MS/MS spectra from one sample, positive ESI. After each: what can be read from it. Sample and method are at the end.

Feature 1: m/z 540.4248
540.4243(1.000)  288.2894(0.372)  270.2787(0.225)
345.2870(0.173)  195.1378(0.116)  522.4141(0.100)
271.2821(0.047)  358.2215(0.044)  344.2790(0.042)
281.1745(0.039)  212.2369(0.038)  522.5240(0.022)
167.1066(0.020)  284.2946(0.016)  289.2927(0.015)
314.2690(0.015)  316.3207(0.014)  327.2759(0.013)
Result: Tentative composition C31H58NO6+. Confidence 0.78. Retention time: 25.0 min.
Assigned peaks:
- 167.1066: C10H15O2+
- 195.1378: C12H19O2+
- 212.2369: C14H30N+
- 270.2787: C17H36NO+
- 281.1745: C16H25O4+
- 284.2946: C18H38NO+
- 288.2894: C17H38NO2+
- 344.2790: C19H38NO4+
- 358.2215: C18H32NO6+
- 522.4141: C31H56NO5+ (H2O lost)
- 540.4243: C31H58NO6+ precursor

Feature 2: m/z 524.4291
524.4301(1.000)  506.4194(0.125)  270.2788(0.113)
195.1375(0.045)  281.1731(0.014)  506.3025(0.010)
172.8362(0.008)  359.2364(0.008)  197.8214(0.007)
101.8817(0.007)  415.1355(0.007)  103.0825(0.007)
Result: Tentative composition C31H58NO5+. Confidence 0.60. Retention time: 25.2 min.
Assigned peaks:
- 195.1375: C12H19O2+
- 270.2788: C17H36NO+
- 281.1731: C16H25O4+
- 506.4194: C31H56NO4+ (H2O lost)
- 524.4301: C31H58NO5+ precursor

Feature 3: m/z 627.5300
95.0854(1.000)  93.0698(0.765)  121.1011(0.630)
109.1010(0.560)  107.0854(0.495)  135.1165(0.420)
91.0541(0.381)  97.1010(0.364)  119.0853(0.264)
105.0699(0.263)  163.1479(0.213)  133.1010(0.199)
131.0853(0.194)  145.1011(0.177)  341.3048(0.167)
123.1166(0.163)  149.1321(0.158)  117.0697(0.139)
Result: Likely formula C41H72O5 ([M+H-H2O]+, ion C41H71O4+). Confidence 0.94. Retention time: 25.7 min.
Assigned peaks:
- 91.0541: C7H7+
- 93.0698: C7H9+
- 95.0854: C7H11+
- 97.1010: C7H13+
- 105.0699: C8H9+
- 107.0854: C8H11+
- 109.1010: C8H13+
- 117.0697: C9H9+
- 119.0853: C9H11+
- 121.1011: C9H13+
- 123.1166: C9H15+
- 131.0853: C10H11+
- 133.1010: C10H13+
- 135.1165: C10H15+
- 145.1011: C11H13+
- 149.1321: C11H17+
- 163.1479: C12H19+
- 341.3048: C21H41O3+

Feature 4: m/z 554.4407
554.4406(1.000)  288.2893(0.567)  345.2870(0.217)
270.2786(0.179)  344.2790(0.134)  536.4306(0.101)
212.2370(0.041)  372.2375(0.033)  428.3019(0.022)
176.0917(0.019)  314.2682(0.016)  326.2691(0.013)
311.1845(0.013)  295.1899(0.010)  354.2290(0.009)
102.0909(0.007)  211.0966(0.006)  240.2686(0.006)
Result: Tentative composition C32H60NO6+. Confidence 0.82. Retention time: 25.7 min.
Assigned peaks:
- 212.2370: C14H30N+
- 270.2786: C17H36NO+
- 288.2893: C17H38NO2+
- 344.2790: C19H38NO4+
- 372.2375: C19H34NO6+
- 536.4306: C32H58NO5+ (H2O lost)
- 554.4406: C32H60NO6+ precursor

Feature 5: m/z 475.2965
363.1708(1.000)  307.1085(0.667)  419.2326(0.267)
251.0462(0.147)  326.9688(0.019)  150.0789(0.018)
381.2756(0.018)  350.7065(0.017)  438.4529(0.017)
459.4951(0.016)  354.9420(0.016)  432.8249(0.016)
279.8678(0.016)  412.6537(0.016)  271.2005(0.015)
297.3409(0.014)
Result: Likely formula C28H43O4P ([M+H]+, ion C28H44O4P+). Confidence 0.99. Retention time: 25.8 min.
Ranked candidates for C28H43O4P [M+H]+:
- bis(2,4-ditert-butylphenyl) hydrogen phosphate, CC(C)(C)c1ccc(OP(=O)(O)Oc2ccc(C(C)(C)C)cc2C(C)(C)C)c(C(C)(C)C)c1: 0.36
- other: 0.64
Assigned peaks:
- 251.0462: C12H12O4P+
- 307.1085: C16H20O4P+
- 363.1708: C20H28O4P+
- 419.2326: C24H36O4P+ (C4H8 lost)

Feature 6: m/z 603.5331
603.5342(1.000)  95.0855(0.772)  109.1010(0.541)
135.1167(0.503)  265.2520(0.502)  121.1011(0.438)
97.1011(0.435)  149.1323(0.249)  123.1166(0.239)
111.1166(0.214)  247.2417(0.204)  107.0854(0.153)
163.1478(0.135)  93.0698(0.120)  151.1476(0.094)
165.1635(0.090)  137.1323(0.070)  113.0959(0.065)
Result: Likely formula C39H72O5 ([M+H-H2O]+, ion C39H71O4+). Confidence 0.96. Retention time: 26.1 min.
Assigned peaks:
- 93.0698: C7H9+
- 95.0855: C7H11+
- 97.1011: C7H13+
- 107.0854: C8H11+
- 109.1010: C8H13+
- 111.1166: C8H15+
- 113.0959: C7H13O+
- 121.1011: C9H13+
- 123.1166: C9H15+
- 135.1167: C10H15+
- 137.1323: C10H17+
- 149.1323: C11H17+
- 151.1476: C11H19+
- 163.1478: C12H19+
- 165.1635: C12H21+
- 247.2417: C18H31+
- 265.2520: C18H33O+
- 603.5342: C39H71O4+ precursor

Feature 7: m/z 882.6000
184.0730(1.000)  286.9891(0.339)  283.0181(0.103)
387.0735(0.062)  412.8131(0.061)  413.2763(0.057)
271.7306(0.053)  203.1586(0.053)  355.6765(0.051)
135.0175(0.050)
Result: Fragments are those of a phosphatidylcholine. Mass fits PC 44:10, C52H84NO8P, as [M+H]+. Sum composition; the individual chains are not resolved. Retention time: 26.4 min.
Assigned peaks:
- 184.0730: C5H15NO4P+

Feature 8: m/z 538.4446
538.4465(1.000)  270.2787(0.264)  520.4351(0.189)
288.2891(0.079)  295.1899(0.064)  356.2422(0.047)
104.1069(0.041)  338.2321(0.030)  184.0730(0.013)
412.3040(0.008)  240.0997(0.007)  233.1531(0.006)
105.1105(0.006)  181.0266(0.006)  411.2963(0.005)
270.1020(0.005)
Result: Tentative composition C32H60NO5+. Confidence 0.88. Retention time: 26.6 min.
Assigned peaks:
- 104.1069: C5H14NO+
- 270.2787: C17H36NO+
- 288.2891: C17H38NO2+
- 295.1899: C17H27O4+
- 338.2321: C19H32NO4+
- 356.2422: C19H34NO5+
- 520.4351: C32H58NO4+ (H2O lost)
- 538.4465: C32H60NO5+ precursor

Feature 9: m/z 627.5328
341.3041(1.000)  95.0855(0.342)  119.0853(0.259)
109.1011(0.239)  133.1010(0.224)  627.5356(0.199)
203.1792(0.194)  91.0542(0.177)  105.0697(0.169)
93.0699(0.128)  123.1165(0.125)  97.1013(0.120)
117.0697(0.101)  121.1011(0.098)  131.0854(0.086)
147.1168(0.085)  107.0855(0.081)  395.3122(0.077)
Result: Likely formula C41H72O5 ([M+H-H2O]+, ion C41H71O4+). Confidence 0.95. Retention time: 26.7 min.
Assigned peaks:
- 91.0542: C7H7+
- 93.0699: C7H9+
- 95.0855: C7H11+
- 97.1013: C7H13+
- 105.0697: C8H9+
- 107.0855: C8H11+
- 109.1011: C8H13+
- 117.0697: C9H9+
- 119.0853: C9H11+
- 121.1011: C9H13+
- 123.1165: C9H15+
- 131.0854: C10H11+
- 133.1010: C10H13+
- 147.1168: C11H15+
- 203.1792: C15H23+
- 341.3041: C21H41O3+
- 627.5356: C41H71O4+ precursor

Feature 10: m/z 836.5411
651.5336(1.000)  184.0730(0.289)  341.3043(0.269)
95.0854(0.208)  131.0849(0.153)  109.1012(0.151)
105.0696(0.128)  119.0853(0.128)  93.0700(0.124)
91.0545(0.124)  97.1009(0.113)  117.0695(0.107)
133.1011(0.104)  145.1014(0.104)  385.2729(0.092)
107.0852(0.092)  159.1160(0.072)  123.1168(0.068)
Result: Lipid: PS 40:6 (C46H78NO10P, [M+H]+). Only the total of carbons and double bonds is known. Retention time: 26.8 min.
Assigned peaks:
- 91.0545: C7H7+
- 93.0700: C7H9+
- 95.0854: C7H11+
- 97.1009: C7H13+
- 105.0696: C8H9+
- 107.0852: C8H11+
- 109.1012: C8H13+
- 117.0695: C9H9+
- 119.0853: C9H11+
- 123.1168: C9H15+
- 131.0849: C10H11+
- 133.1011: C10H13+
- 145.1014: C11H13+
- 159.1160: C12H15+
- 341.3043: C21H41O3+
- 385.2729: C25H37O3+

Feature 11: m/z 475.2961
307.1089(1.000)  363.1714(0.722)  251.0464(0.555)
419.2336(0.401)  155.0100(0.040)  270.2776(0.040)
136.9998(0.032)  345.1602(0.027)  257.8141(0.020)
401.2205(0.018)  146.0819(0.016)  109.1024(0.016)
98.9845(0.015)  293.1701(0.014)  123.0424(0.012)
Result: Likely formula C28H43O4P ([M+H]+, ion C28H44O4P+). Confidence 0.99. Retention time: 26.8 min.
Ranked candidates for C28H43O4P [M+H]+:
- bis(2,4-ditert-butylphenyl) hydrogen phosphate, CC(C)(C)c1ccc(OP(=O)(O)Oc2ccc(C(C)(C)C)cc2C(C)(C)C)c(C(C)(C)C)c1: 0.36
- other: 0.64
Assigned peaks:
- 251.0464: C12H12O4P+
- 307.1089: C16H20O4P+
- 363.1714: C20H28O4P+
- 419.2336: C24H36O4P+ (C4H8 lost)

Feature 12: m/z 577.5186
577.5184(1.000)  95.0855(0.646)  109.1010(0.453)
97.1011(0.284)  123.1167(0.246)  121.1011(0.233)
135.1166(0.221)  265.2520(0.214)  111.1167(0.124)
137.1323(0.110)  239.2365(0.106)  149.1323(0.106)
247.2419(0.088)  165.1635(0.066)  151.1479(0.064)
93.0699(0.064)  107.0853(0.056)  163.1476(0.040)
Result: Ion formula C37H69O4+; adduct and structure open. Likely class: Glycerolipids. Confidence 1.00. Retention time: 27.0 min.
Assigned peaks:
- 93.0699: C7H9+
- 95.0855: C7H11+
- 97.1011: C7H13+
- 107.0853: C8H11+
- 109.1010: C8H13+
- 111.1167: C8H15+
- 121.1011: C9H13+
- 123.1167: C9H15+
- 135.1166: C10H15+
- 137.1323: C10H17+
- 149.1323: C11H17+
- 151.1479: C11H19+
- 163.1476: C12H19+
- 165.1635: C12H21+
- 239.2365: C16H31O+
- 247.2419: C18H31+
- 265.2520: C18H33O+
- 577.5184: C37H69O4+ precursor

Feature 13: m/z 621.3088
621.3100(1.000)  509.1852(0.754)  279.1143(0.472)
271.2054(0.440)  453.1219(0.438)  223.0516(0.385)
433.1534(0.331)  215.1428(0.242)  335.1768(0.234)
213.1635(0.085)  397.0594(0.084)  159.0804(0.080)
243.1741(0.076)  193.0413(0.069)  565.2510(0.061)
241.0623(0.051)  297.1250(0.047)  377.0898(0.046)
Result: Likely formula C33H50O7P2 ([M+H]+, ion C33H51O7P2+). Confidence 0.96. Retention time: 27.1 min.
Ranked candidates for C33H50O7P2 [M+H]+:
- CC(C)(C)c1ccc(OP2OCC3(CO2)COP(=O)(Oc2ccc(C(C)(C)C)cc2C(C)(C)C)OC3)c(C(C)(C)C)c1: 0.30
- CC(C)(C)c1ccc(OP2(=O)OCC3(CO2)COP(=O)(c2ccc(C(C)(C)C)cc2C(C)(C)C)OC3)c(C(C)(C)C)c1 (in silico): 0.04
- other: 0.66
Assigned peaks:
- 159.0804: C11H11O+
- 213.1635: C16H21+
- 215.1428: C15H19O+
- 223.0516: C11H12O3P+
- 241.0623: C11H14O4P+
- 243.1741: C17H23O+
- 271.2054: C19H27O+
- 279.1143: C15H20O3P+
- 297.1250: C15H22O4P+
- 335.1768: C19H28O3P+
- 377.0898: C15H23O7P2+
- 397.0594: C17H19O7P2+
- 433.1534: C19H31O7P2+
- 453.1219: C21H27O7P2+
- 509.1852: C25H35O7P2+
- 621.3100: C33H51O7P2+ precursor

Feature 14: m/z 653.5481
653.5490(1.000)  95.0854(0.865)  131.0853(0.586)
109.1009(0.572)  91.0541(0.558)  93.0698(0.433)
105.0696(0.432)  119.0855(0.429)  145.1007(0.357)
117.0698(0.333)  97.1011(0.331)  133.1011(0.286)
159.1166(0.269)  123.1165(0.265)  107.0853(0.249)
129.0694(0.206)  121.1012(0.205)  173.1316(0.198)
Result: Ion formula C43H73O4+; adduct and structure open. Likely class: Glycerolipids. Confidence 0.98. Retention time: 27.4 min.
Assigned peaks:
- 91.0541: C7H7+
- 93.0698: C7H9+
- 95.0854: C7H11+
- 97.1011: C7H13+
- 105.0696: C8H9+
- 107.0853: C8H11+
- 109.1009: C8H13+
- 117.0698: C9H9+
- 119.0855: C9H11+
- 121.1012: C9H13+
- 123.1165: C9H15+
- 129.0694: C10H9+
- 131.0853: C10H11+
- 133.1011: C10H13+
- 145.1007: C11H13+
- 159.1166: C12H15+
- 173.1316: C13H17+
- 653.5490: C43H73O4+ precursor

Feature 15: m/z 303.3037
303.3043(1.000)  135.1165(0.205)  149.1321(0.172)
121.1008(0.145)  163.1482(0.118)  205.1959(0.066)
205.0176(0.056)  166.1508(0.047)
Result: Ion formula C22H39+; adduct and structure open. Confidence 0.99. Retention time: 29.1 min.
Assigned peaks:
- 121.1008: C9H13+
- 135.1165: C10H15+
- 149.1321: C11H17+
- 163.1482: C12H19+
- 303.3043: C22H39+ precursor

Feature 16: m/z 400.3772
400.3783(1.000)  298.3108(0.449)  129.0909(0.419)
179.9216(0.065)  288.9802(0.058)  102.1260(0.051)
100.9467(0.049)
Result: Ion formula C24H50NO3+; adduct and structure open. Confidence 0.92. Retention time: 29.1 min.
Assigned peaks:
- 129.0909: C7H13O2+
- 298.3108: C19H40NO+
- 400.3783: C24H50NO3+ precursor

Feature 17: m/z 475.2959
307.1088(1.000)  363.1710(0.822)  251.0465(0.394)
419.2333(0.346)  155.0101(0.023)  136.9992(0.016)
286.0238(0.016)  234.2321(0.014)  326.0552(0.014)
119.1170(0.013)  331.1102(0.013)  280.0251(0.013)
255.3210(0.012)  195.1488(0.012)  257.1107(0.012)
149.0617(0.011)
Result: Likely formula C28H43O4P ([M+H]+, ion C28H44O4P+). Confidence 0.99. Retention time: 30.1 min.
Ranked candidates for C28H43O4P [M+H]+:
- bis(2,4-ditert-butylphenyl) hydrogen phosphate, CC(C)(C)c1ccc(OP(=O)(O)Oc2ccc(C(C)(C)C)cc2C(C)(C)C)c(C(C)(C)C)c1: 0.36
- other: 0.64
Assigned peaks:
- 251.0465: C12H12O4P+
- 307.1088: C16H20O4P+
- 363.1710: C20H28O4P+
- 419.2333: C24H36O4P+ (C4H8 lost)

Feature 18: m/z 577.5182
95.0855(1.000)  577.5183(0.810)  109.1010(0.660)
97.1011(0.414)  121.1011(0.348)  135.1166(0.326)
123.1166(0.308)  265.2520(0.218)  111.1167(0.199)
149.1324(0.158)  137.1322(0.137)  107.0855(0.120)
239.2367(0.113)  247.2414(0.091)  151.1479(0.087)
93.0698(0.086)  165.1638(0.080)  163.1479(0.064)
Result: Ion formula C37H69O4+; adduct and structure open. Confidence 1.00. Retention time: 32.4 min.
Assigned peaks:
- 93.0698: C7H9+
- 95.0855: C7H11+
- 97.1011: C7H13+
- 107.0855: C8H11+
- 109.1010: C8H13+
- 111.1167: C8H15+
- 121.1011: C9H13+
- 123.1166: C9H15+
- 135.1166: C10H15+
- 137.1322: C10H17+
- 149.1324: C11H17+
- 151.1479: C11H19+
- 163.1479: C12H19+
- 165.1638: C12H21+
- 239.2367: C16H31O+
- 247.2414: C18H31+
- 265.2520: C18H33O+
- 577.5183: C37H69O4+ precursor

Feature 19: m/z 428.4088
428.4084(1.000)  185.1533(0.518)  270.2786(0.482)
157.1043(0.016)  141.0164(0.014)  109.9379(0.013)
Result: Ion formula C26H54NO3+; adduct and structure open. Confidence 0.92. Retention time: 33.8 min.
Assigned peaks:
- 185.1533: C11H21O2+
- 270.2786: C17H36NO+
- 428.4084: C26H54NO3+ precursor

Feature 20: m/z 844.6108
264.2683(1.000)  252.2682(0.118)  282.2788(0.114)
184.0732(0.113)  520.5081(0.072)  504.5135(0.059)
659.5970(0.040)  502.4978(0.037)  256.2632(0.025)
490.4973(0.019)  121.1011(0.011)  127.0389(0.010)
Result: Likely formula C46H87NO13 ([M+H-H2O]+, ion C46H86NO12+). Likely class: Sphingolipids. Confidence 0.98. Retention time: 36.4 min.
Assigned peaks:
- 184.0732: C9H12O4+•
- 252.2682: C17H34N+
- 264.2683: C18H34N+
- 282.2788: C18H36NO+
- 504.5135: C34H66NO+
- 520.5081: C34H66NO2+
- 659.5970: C43H79O4+

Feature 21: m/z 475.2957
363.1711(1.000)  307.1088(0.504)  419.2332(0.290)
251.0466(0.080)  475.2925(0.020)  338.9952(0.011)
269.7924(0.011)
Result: Likely formula C28H43O4P ([M+H]+, ion C28H44O4P+). Confidence 0.99. Retention time: 37.6 min.
Ranked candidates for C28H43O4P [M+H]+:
- bis(2,4-ditert-butylphenyl) hydrogen phosphate, CC(C)(C)c1ccc(OP(=O)(O)Oc2ccc(C(C)(C)C)cc2C(C)(C)C)c(C(C)(C)C)c1: 0.36
- other: 0.64
Assigned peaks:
- 251.0466: C12H12O4P+
- 307.1088: C16H20O4P+
- 363.1711: C20H28O4P+
- 419.2332: C24H36O4P+ (C4H8 lost)
- 475.2925: C28H44O4P+ precursor

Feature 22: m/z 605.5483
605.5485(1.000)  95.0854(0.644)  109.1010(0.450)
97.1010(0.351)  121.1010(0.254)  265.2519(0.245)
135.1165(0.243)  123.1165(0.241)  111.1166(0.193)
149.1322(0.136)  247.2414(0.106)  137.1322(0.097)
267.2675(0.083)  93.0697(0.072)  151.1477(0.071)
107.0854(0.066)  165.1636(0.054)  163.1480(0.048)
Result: Likely formula C39H74O5 ([M+H-H2O]+, ion C39H73O4+). Confidence 0.95. Retention time: 37.7 min.
Assigned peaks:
- 93.0697: C7H9+
- 95.0854: C7H11+
- 97.1010: C7H13+
- 107.0854: C8H11+
- 109.1010: C8H13+
- 111.1166: C8H15+
- 121.1010: C9H13+
- 123.1165: C9H15+
- 135.1165: C10H15+
- 137.1322: C10H17+
- 149.1322: C11H17+
- 151.1477: C11H19+
- 163.1480: C12H19+
- 165.1636: C12H21+
- 247.2414: C18H31+
- 265.2519: C18H33O+
- 267.2675: C18H35O+
- 605.5485: C39H73O4+ precursor

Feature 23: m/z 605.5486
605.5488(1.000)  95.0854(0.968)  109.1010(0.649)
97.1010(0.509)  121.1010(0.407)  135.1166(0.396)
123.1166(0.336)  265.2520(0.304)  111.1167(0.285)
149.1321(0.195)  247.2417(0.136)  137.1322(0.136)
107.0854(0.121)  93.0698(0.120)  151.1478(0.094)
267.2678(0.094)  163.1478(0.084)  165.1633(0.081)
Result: Likely formula C39H74O5 ([M+H-H2O]+, ion C39H73O4+). Likely class: Glycerolipids. Confidence 0.95. Retention time: 39.5 min.
Assigned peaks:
- 93.0698: C7H9+
- 95.0854: C7H11+
- 97.1010: C7H13+
- 107.0854: C8H11+
- 109.1010: C8H13+
- 111.1167: C8H15+
- 121.1010: C9H13+
- 123.1166: C9H15+
- 135.1166: C10H15+
- 137.1322: C10H17+
- 149.1321: C11H17+
- 151.1478: C11H19+
- 163.1478: C12H19+
- 165.1633: C12H21+
- 247.2417: C18H31+
- 265.2520: C18H33O+
- 267.2678: C18H35O+
- 605.5488: C39H73O4+ precursor

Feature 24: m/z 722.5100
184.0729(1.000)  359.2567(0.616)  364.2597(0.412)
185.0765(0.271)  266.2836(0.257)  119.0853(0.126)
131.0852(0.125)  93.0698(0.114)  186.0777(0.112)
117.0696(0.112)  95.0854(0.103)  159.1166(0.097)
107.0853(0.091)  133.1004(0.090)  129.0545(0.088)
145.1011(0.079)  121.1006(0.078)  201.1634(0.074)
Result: Ion formula C41H73NO7P+; adduct and structure open. Confidence 1.00. Retention time: 39.7 min.
Assigned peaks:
- 93.0698: C7H9+
- 95.0854: C7H11+
- 107.0853: C8H11+
- 117.0696: C9H9+
- 119.0853: C9H11+
- 121.1006: C9H13+
- 129.0545: C6H9O3+
- 131.0852: C10H11+
- 133.1004: C10H13+
- 145.1011: C11H13+
- 159.1166: C12H15+
- 184.0729: C5H15NO4P+
- 201.1634: C15H21+
- 266.2836: C18H36N+
- 359.2567: C23H35O3+
- 364.2597: C18H39NO4P+

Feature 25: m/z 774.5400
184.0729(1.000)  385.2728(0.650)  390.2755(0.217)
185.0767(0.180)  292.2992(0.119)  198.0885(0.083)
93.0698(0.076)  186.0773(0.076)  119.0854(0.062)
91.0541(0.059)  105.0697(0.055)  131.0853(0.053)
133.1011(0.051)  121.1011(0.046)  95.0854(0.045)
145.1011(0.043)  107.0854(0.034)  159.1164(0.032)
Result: Ion formula C45H77NO7P+; adduct and structure open. Confidence 0.99. Retention time: 42.4 min.
Assigned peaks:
- 91.0541: C7H7+
- 93.0698: C7H9+
- 95.0854: C7H11+
- 105.0697: C8H9+
- 119.0854: C9H11+
- 121.1011: C9H13+
- 131.0853: C10H11+
- 133.1011: C10H13+
- 145.1011: C11H13+
- 184.0729: C5H15NO4P+
- 198.0885: C6H17NO4P+
- 292.2992: C20H38N+
- 390.2755: C20H41NO4P+

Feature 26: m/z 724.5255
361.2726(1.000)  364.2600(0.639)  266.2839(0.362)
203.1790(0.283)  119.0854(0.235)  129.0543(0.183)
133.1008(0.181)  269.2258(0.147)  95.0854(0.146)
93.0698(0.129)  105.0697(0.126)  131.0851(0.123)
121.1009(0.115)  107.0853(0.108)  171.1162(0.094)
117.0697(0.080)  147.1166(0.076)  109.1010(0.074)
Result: Ion formula C41H75NO7P+; adduct and structure open. Confidence 1.00. Retention time: 42.9 min.
Assigned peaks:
- 93.0698: C7H9+
- 95.0854: C7H11+
- 105.0697: C8H9+
- 107.0853: C8H11+
- 109.1010: C8H13+
- 117.0697: C9H9+
- 119.0854: C9H11+
- 121.1009: C9H13+
- 129.0543: C6H9O3+
- 131.0851: C10H11+
- 133.1008: C10H13+
- 147.1166: C11H15+
- 171.1162: C13H15+
- 203.1790: C15H23+
- 266.2839: C18H36N+
- 269.2258: C20H29+
- 361.2726: C23H37O3+
- 364.2600: C18H39NO4P+

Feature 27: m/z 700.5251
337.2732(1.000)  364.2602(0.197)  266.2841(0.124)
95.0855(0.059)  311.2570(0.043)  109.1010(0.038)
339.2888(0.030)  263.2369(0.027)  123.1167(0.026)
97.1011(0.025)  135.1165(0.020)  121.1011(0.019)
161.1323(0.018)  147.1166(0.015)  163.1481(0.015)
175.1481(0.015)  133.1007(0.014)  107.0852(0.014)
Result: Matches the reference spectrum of PE O-34:3: C39H74NO7P, ion [M+H]+. Only the total of carbons and double bonds is known. Retention time: 43.4 min.
Assigned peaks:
- 95.0855: C7H11+
- 97.1011: C7H13+
- 107.0852: C8H11+
- 109.1010: C8H13+
- 121.1011: C9H13+
- 123.1167: C9H15+
- 133.1007: C10H13+
- 135.1165: C10H15+
- 147.1166: C11H15+
- 161.1323: C12H17+
- 163.1481: C12H19+
- 175.1481: C13H19+
- 263.2369: C18H31O+
- 266.2841: C18H36N+
- 337.2732: C21H37O3+
- 364.2602: C18H39NO4P+

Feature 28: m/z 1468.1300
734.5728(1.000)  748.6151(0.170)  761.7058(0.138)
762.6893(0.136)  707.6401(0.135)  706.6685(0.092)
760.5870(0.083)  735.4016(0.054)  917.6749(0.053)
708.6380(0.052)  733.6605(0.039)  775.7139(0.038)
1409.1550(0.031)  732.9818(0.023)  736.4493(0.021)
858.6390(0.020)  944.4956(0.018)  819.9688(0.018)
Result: No annotation. Retention time: 43.7 min.

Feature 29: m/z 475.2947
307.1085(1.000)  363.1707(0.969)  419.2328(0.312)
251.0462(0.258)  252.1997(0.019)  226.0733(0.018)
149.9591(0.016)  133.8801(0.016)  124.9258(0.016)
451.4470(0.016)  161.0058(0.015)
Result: Likely formula C28H43O4P ([M+H]+, ion C28H44O4P+). Likely class: Organic phosphoric acids and derivatives. Confidence 0.99. Retention time: 43.7 min.
Ranked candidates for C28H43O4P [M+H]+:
- bis(2,4-ditert-butylphenyl) hydrogen phosphate, CC(C)(C)c1ccc(OP(=O)(O)Oc2ccc(C(C)(C)C)cc2C(C)(C)C)c(C(C)(C)C)c1: 0.36
- other: 0.64
Assigned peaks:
- 251.0462: C12H12O4P+
- 307.1085: C16H20O4P+
- 363.1707: C20H28O4P+
- 419.2328: C24H36O4P+ (C4H8 lost)

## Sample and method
Organism: Homo sapiens
Instrument: LTQ Orbitrap Velos
Preparation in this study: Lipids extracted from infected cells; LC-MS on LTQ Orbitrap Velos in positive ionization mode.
Material: cells
Dose: MOI 5
Method: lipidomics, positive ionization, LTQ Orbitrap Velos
Time: 36 h post-infection
Treatment: icSARS-CoV delta ORF6 mutant infection
Strain: 2B4
Dataset: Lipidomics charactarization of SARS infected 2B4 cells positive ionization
